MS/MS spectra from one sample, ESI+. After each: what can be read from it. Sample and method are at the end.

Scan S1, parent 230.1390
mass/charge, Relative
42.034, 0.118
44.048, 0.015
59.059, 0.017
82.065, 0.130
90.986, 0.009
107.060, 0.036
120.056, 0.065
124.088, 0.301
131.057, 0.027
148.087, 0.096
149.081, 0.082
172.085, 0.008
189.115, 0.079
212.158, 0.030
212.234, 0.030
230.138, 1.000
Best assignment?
Ion formula C12H16N5+; adduct and structure open. Estimated probability 0.94. Elutes at 8645 s.
Annotated peaks: 42.034 = C2H4N+ loss of C10H12N4 | 59.059 = C2H7N2+ loss of C10H9N3 | 82.065 = C5H8N+ loss of C7H8N4 | 107.060 = C6H7N2+ loss of C6H9N3 | 124.088 = C6H10N3+ loss of C6H6N2 | 148.087 = C8H10N3+ loss of C4H6N2 | 230.138 = C12H16N5+ precursor

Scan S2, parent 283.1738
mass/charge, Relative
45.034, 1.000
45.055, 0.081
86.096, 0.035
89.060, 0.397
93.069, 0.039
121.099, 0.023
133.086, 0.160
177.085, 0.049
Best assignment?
C12H26O7, seen as [M+H]+; assigned to Hexaethylene glycol, OCCOCCOCCOCCOCCOCCO. Class: Organooxygen compounds. Estimated probability 0.95. Elutes at 8650 s.
Annotated peaks: 45.034 = C2H5O+ | 89.060 = C4H9O2+ (*CCOCCO) | 133.086 = C6H13O3+ (*CCOCCOCCO)
Possible structures for C12H26O7 [M+H]+ (probability): Hexaethylene glycol, OCCOCCOCCOCCOCCOCCO 0.95 | none of these 0.05

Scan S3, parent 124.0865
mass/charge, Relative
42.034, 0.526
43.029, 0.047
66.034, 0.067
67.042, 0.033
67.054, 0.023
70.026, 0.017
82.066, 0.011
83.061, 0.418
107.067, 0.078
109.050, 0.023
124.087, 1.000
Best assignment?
Ion formula C6H10N3+; adduct and structure open. Estimated probability 0.98. Elutes at 8657 s.
Annotated peaks: 42.034 = C2H4N+ loss of C4H6N2 | 66.034 = C4H4N+ loss of C2H6N2 | 67.054 = C5H7+ loss of CH3N3 | 83.061 = C4H7N2+ loss of C2H3N | 124.087 = C6H10N3+ precursor

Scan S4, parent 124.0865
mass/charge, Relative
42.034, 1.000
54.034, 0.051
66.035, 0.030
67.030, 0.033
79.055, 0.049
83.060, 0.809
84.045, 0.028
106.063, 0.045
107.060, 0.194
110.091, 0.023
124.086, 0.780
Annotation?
Ion formula C6H10N3+; adduct and structure open. Estimated probability 1.00. Elutes at 8658 s.
Annotated peaks: 42.034 = C2H4N+ loss of C4H6N2 | 54.034 = C3H4N+ loss of C3H6N2 | 83.060 = C4H7N2+ loss of C2H3N | 107.060 = C6H7N2+ loss of NH3 | 124.086 = C6H10N3+ precursor

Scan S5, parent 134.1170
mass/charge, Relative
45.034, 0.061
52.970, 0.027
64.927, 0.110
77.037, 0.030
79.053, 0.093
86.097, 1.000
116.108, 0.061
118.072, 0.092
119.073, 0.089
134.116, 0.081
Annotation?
Likely formula C6H15NO2 ([M+H]+, ion C6H16NO2+). Estimated probability 0.92. Elutes at 8664 s.
Annotated peaks: 45.034 = C2H5O+ loss of C4H11NO | 86.097 = C5H12N+ loss of CH4O2 | 134.116 = C6H16NO2+ precursor

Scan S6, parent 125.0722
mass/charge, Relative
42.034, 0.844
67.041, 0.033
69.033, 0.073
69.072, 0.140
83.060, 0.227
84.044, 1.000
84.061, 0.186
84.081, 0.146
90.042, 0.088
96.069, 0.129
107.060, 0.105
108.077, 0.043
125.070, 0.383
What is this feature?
Ion formula C6H9N2O+; adduct and structure open. Estimated probability 0.91. Elutes at 8669 s.
Annotated peaks: 42.034 = C2H4N+ loss of C4H5NO | 69.033 = C4H5O+ loss of C2H4N2 | 83.060 = C4H7N2+ loss of C2H2O | 84.044 = C4H6NO+ loss of C2H3N | 107.060 = C6H7N2+ loss of H2O | 125.070 = C6H9N2O+ precursor

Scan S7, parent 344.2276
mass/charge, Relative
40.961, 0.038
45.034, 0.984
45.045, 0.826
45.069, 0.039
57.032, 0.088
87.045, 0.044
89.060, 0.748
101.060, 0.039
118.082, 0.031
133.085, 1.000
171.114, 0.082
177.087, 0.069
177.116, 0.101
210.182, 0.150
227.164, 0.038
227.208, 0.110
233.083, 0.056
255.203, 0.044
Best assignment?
C14H30O8, seen as [M+NH4]+; assigned to heptaethylene glycol, OCCOCCOCCOCCOCCOCCOCCO. Estimated probability 0.95. Elutes at 8670 s.
Annotated peaks: 45.034 = C2H5O+ | 89.060 = C4H9O2+ (*CCOCCO) | 133.085 = C6H13O3+ (*CCOCCOCCO) | 177.116 = C11H15NO+•
Possible structures for C14H30O8 [M+NH4]+ (probability): heptaethylene glycol, OCCOCCOCCOCCOCCOCCOCCO 0.95 | none of these 0.05

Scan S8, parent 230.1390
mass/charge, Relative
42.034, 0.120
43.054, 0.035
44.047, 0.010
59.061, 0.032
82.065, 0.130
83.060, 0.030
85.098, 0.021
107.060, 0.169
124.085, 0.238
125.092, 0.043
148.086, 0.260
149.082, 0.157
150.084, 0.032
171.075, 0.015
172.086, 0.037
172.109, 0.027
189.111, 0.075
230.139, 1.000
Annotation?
Ion formula C12H16N5+; adduct and structure open. Class: Diazines. Estimated probability 1.00. Elutes at 8680 s.
Annotated peaks: 42.034 = C2H4N+ loss of C10H12N4 | 43.054 = C3H7+ loss of C9H9N5 | 82.065 = C5H8N+ loss of C7H8N4 | 83.060 = C4H7N2+ loss of C8H9N3 | 107.060 = C6H7N2+ loss of C6H9N3 | 148.086 = C8H10N3+ loss of C4H6N2 | 149.082 = C7H9N4+ loss of C5H7N | 172.086 = C10H10N3+ loss of C2H6N2 | 230.139 = C12H16N5+ precursor

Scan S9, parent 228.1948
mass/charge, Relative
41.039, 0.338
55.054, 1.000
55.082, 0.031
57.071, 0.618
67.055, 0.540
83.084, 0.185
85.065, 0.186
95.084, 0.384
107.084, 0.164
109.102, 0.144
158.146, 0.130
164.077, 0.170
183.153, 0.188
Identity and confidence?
Ion formula C13H26NO2+; adduct and structure open. Estimated probability 0.96. Elutes at 8680 s.
Annotated peaks: 41.039 = C3H5+ loss of C10H21NO2 | 55.054 = C4H7+ loss of C9H19NO2 | 57.071 = C4H9+ loss of C9H17NO2 | 67.055 = C5H7+ loss of C8H19NO2 | 83.084 = C6H11+ loss of C7H15NO2 | 85.065 = C5H9O+ loss of C8H17NO | 107.084 = C8H11+ loss of C5H15NO2 | 109.102 = C8H13+ loss of C5H13NO2

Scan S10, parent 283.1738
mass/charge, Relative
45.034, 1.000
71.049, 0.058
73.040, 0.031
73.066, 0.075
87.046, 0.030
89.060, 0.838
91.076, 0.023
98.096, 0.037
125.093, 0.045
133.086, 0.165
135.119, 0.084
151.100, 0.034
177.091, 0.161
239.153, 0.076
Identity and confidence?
C12H26O7, seen as [M+H]+; assigned to Hexaethylene glycol, OCCOCCOCCOCCOCCOCCO. Estimated probability 0.94. Elutes at 8684 s.
Annotated peaks: 45.034 = C2H5O+ | 71.049 = C4H7O+ | 73.066 = C4H9O+ | 89.060 = C4H9O2+ (*CCOCCO) | 133.086 = C6H13O3+ (*CCOCCOCCO)
Possible structures for C12H26O7 [M+H]+ (probability): Hexaethylene glycol, OCCOCCOCCOCCOCCOCCO 0.94 | none of these 0.06

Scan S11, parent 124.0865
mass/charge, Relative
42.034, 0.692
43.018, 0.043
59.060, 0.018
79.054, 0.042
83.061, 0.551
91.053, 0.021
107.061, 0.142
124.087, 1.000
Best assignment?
Ion formula C6H10N3+; adduct and structure open. Estimated probability 1.00. Elutes at 8689 s.
Annotated peaks: 42.034 = C2H4N+ loss of C4H6N2 | 83.061 = C4H7N2+ loss of C2H3N | 107.061 = C6H7N2+ loss of NH3 | 124.087 = C6H10N3+ precursor

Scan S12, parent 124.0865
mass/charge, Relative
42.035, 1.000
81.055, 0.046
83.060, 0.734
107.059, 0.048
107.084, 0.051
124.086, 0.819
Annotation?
Ion formula C6H10N3+; adduct and structure open. Estimated probability 1.00. Elutes at 8690 s.
Annotated peaks: 42.035 = C2H4N+ loss of C4H6N2 | 83.060 = C4H7N2+ loss of C2H3N | 124.086 = C6H10N3+ precursor

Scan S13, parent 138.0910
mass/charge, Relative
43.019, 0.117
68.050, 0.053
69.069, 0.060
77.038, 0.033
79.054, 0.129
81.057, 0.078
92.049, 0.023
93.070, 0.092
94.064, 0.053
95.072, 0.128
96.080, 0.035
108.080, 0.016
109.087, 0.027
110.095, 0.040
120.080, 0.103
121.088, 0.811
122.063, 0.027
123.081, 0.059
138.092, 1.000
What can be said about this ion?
Likely formula C8H11NO ([M+H]+, ion C8H12NO+). Estimated probability 0.73. Elutes at 8700 s.
Annotated peaks: 68.050 = C4H6N+ loss of C4H6O | 69.069 = C5H9+ loss of C3H3NO | 77.038 = C6H5+ loss of C2H7NO | 79.054 = C6H7+ loss of C2H5NO | 93.070 = C7H9+ loss of CH3NO | 94.064 = C6H8N+ loss of C2H4O | 120.080 = C8H10N+ loss of H2O | 121.088 = C8H11N+• | 138.092 = C8H12NO+ precursor
Possible structures (probability): 2,4,6-Trimethylpyridine 1-oxide, Cc1cc(C)[n+]([O-])c(C)c1 as [M+H]+ 0.25 | 1-hydroxy-2,4,5-trimethylpyridin-1-ium, Cc1cc(C)[n+](O)cc1C as [M]+ 0.13 | 1-hydroxy-2,3,6-trimethylpyridin-1-ium, Cc1ccc(C)[n+](O)c1C as [M]+ 0.09 | 1-hydroxy-2,3,4-trimethylpyridin-1-ium, Cc1cc[n+](O)c(C)c1C as [M]+ 0.07 | 2,3,5-trimethyl-1-oxidopyridin-1-ium, Cc1cc(C)c(C)[n+]([O-])c1 as [M+H]+ 0.04 | none of these 0.42

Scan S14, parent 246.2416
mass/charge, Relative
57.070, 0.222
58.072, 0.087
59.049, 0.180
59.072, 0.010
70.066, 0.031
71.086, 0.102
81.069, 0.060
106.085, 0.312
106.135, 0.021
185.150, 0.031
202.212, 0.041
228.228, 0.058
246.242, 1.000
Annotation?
Likely formula C14H31NO2 ([M+H]+, ion C14H32NO2+). Estimated probability 0.97. Elutes at 8702 s.
Annotated peaks: 57.070 = C4H9+ loss of C10H23NO2 | 59.049 = C3H7O+ loss of C11H25NO | 70.066 = C4H8N+ loss of C10H24O2 | 71.086 = C5H11+ loss of C9H21NO2 | 81.069 = C6H9+ loss of C8H23NO2 | 106.085 = C4H12NO2+ loss of C10H20 | 246.242 = C14H32NO2+ precursor
Possible structures (probability): 2-[decyl(2-hydroxyethyl)amino]ethanol, CCCCCCCCCCN(CCO)CCO as [M+H]+ 0.34 | Methyl tridecanoate, CCCCCCCCCCCCC(=O)OC as [M+NH4]+ 0.05 | none of these 0.61

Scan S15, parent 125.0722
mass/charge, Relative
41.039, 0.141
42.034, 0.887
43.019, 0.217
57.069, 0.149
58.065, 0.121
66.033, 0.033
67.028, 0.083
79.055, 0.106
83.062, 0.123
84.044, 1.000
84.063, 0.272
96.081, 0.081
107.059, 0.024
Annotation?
Ion formula C6H9N2O+; adduct and structure open. Estimated probability 0.91. Elutes at 8703 s.
Annotated peaks: 41.039 = C3H5+ loss of C3H4N2O | 42.034 = C2H4N+ loss of C4H5NO | 57.069 = C4H9+ loss of C2N2O | 58.065 = C3H8N+ loss of C3HNO | 67.028 = C3H3N2+ loss of C3H6O | 84.044 = C4H6NO+ loss of C2H3N

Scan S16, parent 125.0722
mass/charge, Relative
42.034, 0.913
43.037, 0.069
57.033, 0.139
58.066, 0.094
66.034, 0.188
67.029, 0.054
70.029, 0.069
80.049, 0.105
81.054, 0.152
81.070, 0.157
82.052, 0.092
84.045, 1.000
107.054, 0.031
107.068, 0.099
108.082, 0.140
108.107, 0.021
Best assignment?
Ion formula C6H9N2O+; adduct and structure open. Estimated probability 0.91. Elutes at 8710 s.
Annotated peaks: 42.034 = C2H4N+ loss of C4H5NO | 57.033 = C3H5O+ loss of C3H4N2 | 66.034 = C4H4N+ loss of C2H5NO | 67.029 = C3H3N2+ loss of C3H6O | 70.029 = C3H4NO+ loss of C3H5N | 80.049 = C5H6N+ loss of CH3NO | 84.045 = C4H6NO+ loss of C2H3N

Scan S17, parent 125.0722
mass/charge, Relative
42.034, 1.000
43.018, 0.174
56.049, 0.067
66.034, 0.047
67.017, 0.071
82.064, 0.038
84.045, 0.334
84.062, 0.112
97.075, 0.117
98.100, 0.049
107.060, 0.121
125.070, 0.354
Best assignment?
Ion formula C6H9N2O+; adduct and structure open. Estimated probability 0.91. Elutes at 8713 s.
Annotated peaks: 42.034 = C2H4N+ loss of C4H5NO | 43.018 = C2H3O+ loss of C4H6N2 | 56.049 = C3H6N+ loss of C3H3NO | 66.034 = C4H4N+ loss of C2H5NO | 67.017 = C4H3O+ loss of C2H6N2 | 84.045 = C4H6NO+ loss of C2H3N | 97.075 = C5H9N2+ loss of CO | 107.060 = C6H7N2+ loss of H2O | 125.070 = C6H9N2O+ precursor

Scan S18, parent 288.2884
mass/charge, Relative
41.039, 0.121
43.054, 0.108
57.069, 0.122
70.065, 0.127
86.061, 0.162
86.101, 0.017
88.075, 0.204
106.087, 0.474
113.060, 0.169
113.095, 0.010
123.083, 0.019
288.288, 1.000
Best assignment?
Ion formula C17H38NO2+; adduct and structure open. Estimated probability 1.00. Elutes at 8714 s.
Annotated peaks: 41.039 = C3H5+ | 43.054 = C3H7+ | 57.069 = C4H9+ | 288.288 = C17H38NO2+ precursor

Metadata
Source: Homo sapiens
Mass spectrometer: 6545 Q-TOF LC/MS
Dataset: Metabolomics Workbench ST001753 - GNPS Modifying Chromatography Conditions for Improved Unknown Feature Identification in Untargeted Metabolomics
